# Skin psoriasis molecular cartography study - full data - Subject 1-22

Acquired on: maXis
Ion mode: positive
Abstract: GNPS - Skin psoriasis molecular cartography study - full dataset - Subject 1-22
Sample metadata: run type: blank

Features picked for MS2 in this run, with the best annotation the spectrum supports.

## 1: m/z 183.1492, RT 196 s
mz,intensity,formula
100.076,6,C5H10NO+ loss of C5H9N
137.096,1,
156.138,100,C9H18NO+ loss of HCN
157.141,7,
159.970,3,
183.150,97,C10H19N2O+ precursor
Assignment: Ion C10H19N2O+, likely [M+H]+ of C10H18N2O; structure open. Confidence 0.98.

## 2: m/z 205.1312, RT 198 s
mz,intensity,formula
97.065,3,C6H9O+ loss of C4H9N2Na
124.990,3,
127.074,1,
169.084,2,
178.119,18,C9H17NNaO+ loss of HCN
179.122,1,
181.192,1,
205.131,100,C10H18N2NaO+ precursor
Assignment: Ion C10H18N2NaO+, likely [M+Na]+ of C10H18N2O; structure open. This ion alone may not settle the call. Confidence 0.92.

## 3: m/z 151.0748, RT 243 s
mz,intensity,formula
89.056,6,
95.086,6,C7H11+ loss of C2O2
107.085,50,C8H11+ loss of CO2
115.959,4,
116.877,3,
131.970,5,
151.076,100,C9H11O2+ precursor
Assignment: Ion C9H11O2+, likely [M+H]+ of C9H10O2; structure open. Confidence 0.91.
Ranked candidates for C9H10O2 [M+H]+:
  4,11-dioxatricyclo[6.2.1.02,7]undeca-6,9-diene, C1=CC2OC1C1=CCOCC12 (0.20)
  Benzyl acetate, CC(=O)OCc1ccccc1 (0.08)
  4,5-dioxatricyclo[6.2.1.02,7]undeca-2(7),9-diene, C1=CC2CC1C1=C2COOC1 (0.08)
  2,4-dimethylbenzoic acid, Cc1ccc(C(=O)O)c(C)c1 (0.03)
  something else (0.61)

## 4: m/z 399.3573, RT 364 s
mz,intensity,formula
296.295,100,C19H38NO+ loss of C4H9NO2
296.347,1,
297.297,17,
298.301,1,
399.357,24,C23H47N2O3+ precursor
Assignment: Ion C23H47N2O3+, likely [M+H]+ of C23H46N2O3; structure open. Class: Carboxylic acids and derivatives. Confidence 0.93.
Ranked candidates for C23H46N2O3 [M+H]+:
  pendecamaine, CCCCCCCCCCCCCCCC(=O)NCCC[N+](C)(C)CC(=O)[O-] (0.62)
  something else (0.38)
